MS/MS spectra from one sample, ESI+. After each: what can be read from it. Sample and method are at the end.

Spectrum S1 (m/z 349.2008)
73.0658 [175] "C4H9O+"
81.0707 [36]
93.0707 [108] "C7H9+"
95.0864 [43] "C7H11+"
97.1019 [32]
101.0604 [105] "C5H9O2+"
105.0705 [134] "C8H9+"
107.0861 [53] "C8H11+"
109.1018 [63] "C8H13+"
115.0758 [1000] "C6H11O2+"
116.0791 [54]
121.1016 [127] "C9H13+"
133.1016 [48] "C10H13+"
137.0965 [34]
147.1171 [55] "C11H15+"
149.1327 [74] "C11H17+"
153.0913 [38]
165.0913 [43] "C10H13O2+"
173.0813 [42] "C8H13O4+"
173.1177 [52] "C9H17O3+"
191.1071 [135] "C12H15O2+"
237.1116 [36]
239.1791 [53] "C18H23+"
241.1951 [186] "C18H25+"
242.1983 [33]
257.1900 [79] "C18H25O+ loss of C2H4O4"
267.1738 [66] "C19H23O+ loss of CH6O4"
285.1851 [692] "C19H25O2+ loss of CH2O2 + H2O"
286.1882 [155]
303.1957 [49] "C19H27O3+ loss of CH2O2"
313.1801 [286] "C20H25O3+ loss of 2 H2O"
314.1830 [70]
331.1906 [333] "C20H27O4+ loss of H2O"
332.1935 [75]
Identity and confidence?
Ion formula C20H29O5+; adduct and structure open. Retention 451 s.

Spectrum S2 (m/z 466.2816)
135.0808 [257]
161.0961 [40] "C11H13O+"
173.0963 [40] "C12H13O+"
191.1069 [45] "C12H15O2+"
209.1174 [1000] "C12H17O3+"
210.1208 [131]
281.1744 [57] "C16H25O4+"
319.2420 [49] "C24H31+"
337.2526 [101] "C24H33O+"
412.2845 [124] "C23H40O6+•"
413.2878 [36]
What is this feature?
Likely formula C25H36O7 ([M+NH4]+, ion C25H40NO7+). Class: Benzene and substituted derivatives. Retention 451 s.

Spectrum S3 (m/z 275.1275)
55.0554 [48] "C4H7+"
71.0501 [46] "C4H7O+"
73.0658 [377] "C4H9O+"
81.0344 [63] "C5H5O+"
81.0708 [50] "C6H9+"
86.0972 [42]
93.0706 [44] "C7H9+"
97.0655 [47] "C6H9O+"
99.0449 [155] "C5H7O2+"
101.0239 [39]
101.0604 [480] "C5H9O2+"
105.0706 [1000] "C8H9+"
106.0739 [84]
109.0288 [39]
109.1016 [43] "C8H13+"
111.0446 [44] "C6H7O2+"
117.0550 [256] "C5H9O3+"
127.0395 [218] "C6H7O3+"
129.0553 [82] "C6H9O3+"
133.0652 [61] "C9H9O+"
135.0811 [48]
143.0706 [203] "C7H11O3+"
145.0498 [46] "C6H9O4+"
153.0911 [120] "C9H13O2+"
157.0497 [43] "C7H9O4+"
159.0653 [419] "C7H11O4+"
181.0864 [83] "C10H13O3+ loss of C6H6O"
187.0605 [263]
199.0969 [194] "C10H15O4+ loss of C6H4"
203.0710 [47] "C12H11O3+ loss of C4H8O"
217.1058 [64]
231.1225 [80]
233.1898 [61]
241.1043 [57]
259.1176 [42]
275.1277 [75] "C16H19O4+ (precursor)"
What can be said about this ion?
Ion formula C16H19O4+; adduct and structure open. Retention 452 s.

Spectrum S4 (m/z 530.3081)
101.0604 [35]
115.0758 [44] "C6H11O2+"
135.0805 [43]
151.0392 [133] "C8H7O3+"
170.0445 [39]
173.0963 [67] "C12H13O+"
185.1330 [32]
203.0706 [86] "C12H11O3+"
211.1120 [61] "C15H15O+"
213.1272 [46] "C15H17O+"
231.0653 [127] "C13H11O4+"
239.1066 [102] "C16H15O2+"
277.0713 [69] "C14H13O6+"
318.1495 [32]
336.1592 [33]
383.1118 [45]
395.2548 [57] "C24H36NaO3+"
421.0546 [48]
452.2774 [68] "C26H39NNaO4+ loss of C2H6O3"
470.2876 [1000] "C26H41NNaO5+ loss of C2H4O2"
471.2912 [311]
472.2957 [39]
530.3090 [890] "C28H45NNaO7+ (precursor)"
Which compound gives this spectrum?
Likely formula C28H45NO7 ([M+Na]+, ion C28H45NNaO7+). Retention 454 s.

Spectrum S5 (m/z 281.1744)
73.0658 [357] "C4H9O+"
75.0450 [64] "C3H7O2+"
83.0500 [113] "C5H7O+"
105.0705 [40] "C8H9+"
107.0498 [39]
135.0809 [1000]
136.0842 [101]
161.0962 [35]
173.0963 [82]
211.0965 [141] "C11H15O4+ loss of C5H10"
281.1743 [42] "C16H25O4+ (precursor)"
What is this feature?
Likely formula C16H24O4 ([M+H]+, ion C16H25O4+). Retention 454 s.

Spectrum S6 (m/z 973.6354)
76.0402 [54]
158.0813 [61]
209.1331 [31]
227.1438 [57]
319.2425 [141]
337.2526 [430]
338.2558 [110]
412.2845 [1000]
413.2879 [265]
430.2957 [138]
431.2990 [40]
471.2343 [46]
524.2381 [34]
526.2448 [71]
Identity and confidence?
No confident match or formula. Retention 455 s.

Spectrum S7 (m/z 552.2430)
57.0346 [34]
76.0403 [35]
86.0973 [31]
117.0550 [1000] "C5H9O3+"
118.0583 [54]
121.0652 [49]
132.1025 [34]
133.0650 [50] "C9H9O+"
135.0808 [406]
136.0842 [43]
158.0809 [32]
161.0960 [34]
173.0963 [700] "C12H13O+"
174.0996 [87]
191.0551 [45] "C7H11O6+"
191.1072 [80] "C12H15O2+"
209.1170 [177] "C12H17O3+"
227.1435 [35]
233.1170 [77] "C14H17O3+"
251.1276 [178] "C14H19O4+"
279.1219 [55]
305.1541 [43]
307.1177 [143] "C16H19O6+"
308.1209 [31]
319.2420 [89] "C24H31+"
325.1285 [186] "C16H21O7+"
326.1322 [34]
337.2527 [236] "C24H33O+"
338.2559 [36]
412.2845 [378]
413.2875 [49]
474.2624 [32]
Which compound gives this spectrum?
Ion formula C27H38NO11+; adduct and structure open. Retention 455 s.

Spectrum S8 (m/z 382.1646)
73.0657 [83] "C4H9O+"
101.0604 [147] "C5H9O2+"
105.0705 [213] "C8H9+"
115.0758 [188] "C6H11O2+"
121.0652 [173]
151.0392 [214] "C8H7O3+"
151.0754 [179] "C9H11O2+"
153.0908 [101] "C9H13O2+"
170.0448 [53] "C7H8NO4+"
175.0756 [344] "C11H11O2+"
183.0633 [79]
183.1168 [73] "C14H15+"
185.1330 [92] "C14H17+"
191.0707 [67] "C11H11O3+"
203.0706 [1000] "C12H11O3+"
204.0737 [85]
211.1120 [225] "C15H15O+"
212.1179 [53]
213.1277 [79] "C15H17O+"
221.0786 [92]
223.1112 [47] "C16H15O+"
225.1264 [59]
231.0655 [271] "C13H11O4+"
239.1068 [173] "C16H15O2+"
240.1091 [48]
253.1228 [77] "C17H17O2+"
265.1232 [56] "C18H17O2+"
288.1378 [47] "C20H18NO+ loss of C2H6O4"
306.1488 [104] "C20H20NO2+ loss of C2H4O3"
323.0941 [57] "C19H15O5+ loss of C3H9N"
324.1590 [47] "C20H22NO3+ loss of C2H2O2"
336.1592 [108] "C21H22NO3+ loss of CH2O2"
343.0807 [48]
354.1706 [48] "C21H24NO4+ loss of CO"
364.1553 [56] "C22H22NO4+ loss of H2O"
382.1604 [130]
What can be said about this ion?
Likely formula C22H23NO5 ([M+H]+, ion C22H24NO5+). Retention 456 s.

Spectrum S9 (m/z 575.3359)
101.0604 [51] "C5H9O2+"
115.0758 [41] "C6H11O2+"
117.0549 [41] "C5H9O3+"
126.0224 [104] "C2H8NO3S+"
135.0808 [147]
151.0392 [68] "C8H7O3+"
159.1175 [31]
167.0256 [35]
173.0964 [227] "C12H13O+"
191.1069 [51] "C12H15O2+"
208.0639 [54] "C7H14NO4S+"
209.1153 [53]
209.1353 [39]
213.1644 [34]
227.0835 [67]
227.1434 [81] "C16H19O+"
319.2423 [153] "C16H35N2O2S+"
320.2477 [39]
337.2527 [503] "C16H37N2O3S+"
338.2562 [132]
462.2669 [1000] "C26H40NO4S+"
463.2706 [305]
464.2684 [86] "C22H42NO7S+"
470.2872 [141] "C25H42O8+•"
Identity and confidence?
Likely formula C28H47NO8S ([M+NH4]+, ion C28H51N2O8S+). Retention 456 s.

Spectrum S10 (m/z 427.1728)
59.0501 [38]
73.0657 [35]
83.0499 [38]
90.0557 [32]
101.0605 [70] "C5H9O2+"
105.0705 [74] "C8H9+"
115.0758 [97] "C6H11O2+"
121.0652 [417]
122.0687 [65]
135.0809 [60]
164.0833 [37]
165.0914 [81] "C10H13O2+"
186.0653 [32]
187.0733 [1000] "C10H12NaO2+"
188.0767 [108]
205.0842 [32]
225.0915 [53] "C15H13O2+"
246.0863 [271] "C12H15NaO4+•"
247.0930 [118]
282.0868 [41]
285.1118 [32]
319.2419 [38]
337.2527 [35]
339.0865 [157] "C17H16NaO6+ loss of C5H12O"
340.0882 [62]
350.1376 [31]
368.1490 [33]
396.1447 [48]
408.1439 [109]
409.1445 [45]
Annotation?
Likely formula C22H28O7 ([M+Na]+, ion C22H28NaO7+). Retention 457 s.

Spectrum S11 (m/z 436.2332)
57.0346 [75] "C3H5O+"
117.0550 [1000] "C5H9O3+"
118.0584 [60]
135.0808 [206]
161.0963 [37]
173.0963 [158] "C12H13O+"
209.1175 [510] "C12H17O3+"
210.1210 [74]
269.1536 [32]
Which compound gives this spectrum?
Likely formula C23H30O7 ([M+NH4]+, ion C23H34NO7+). Retention 459 s.
Ranked candidates for C23H30O7 [M+NH4]+: CC(=O)OCC(O)COc1ccc(C(C)(C)c2ccc(OCC(O)CO)cc2)cc1 (in silico) (0.20) | CC(=O)OC(CO)COc1ccc(C(C)(C)c2ccc(OCC(O)CO)cc2)cc1 (in silico) (0.04) | other (0.76)

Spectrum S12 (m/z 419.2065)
57.0346 [64] "C3H5O+"
117.0550 [1000] "C5H9O3+"
118.0583 [56]
135.0808 [532]
136.0842 [46]
173.0962 [165] "C12H13O+"
191.1069 [37]
209.1175 [593] "C12H17O3+"
210.1208 [84]
Which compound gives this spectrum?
Likely formula C23H30O7 ([M+H]+, ion C23H31O7+). Class: Benzene and substituted derivatives. Retention 461 s.
Ranked candidates for C23H30O7 [M+H]+: CC(=O)OCC(O)COc1ccc(C(C)(C)c2ccc(OCC(O)CO)cc2)cc1 (in silico) (0.14) | CC(=O)OC(CO)COc1ccc(C(C)(C)c2ccc(OCC(O)CO)cc2)cc1 (in silico) (0.05) | other (0.81)

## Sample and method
Source: Fusarium fujikuroi
Instrument: Q Exactive
Run details: medium: low-nitrogen ICI medium (6 mM NH4NO3); treatment: conditioned medium of R. solanacearum GMI1000 (ralsolamycin producer); material: culture extract
Project: Fusarium
MassIVE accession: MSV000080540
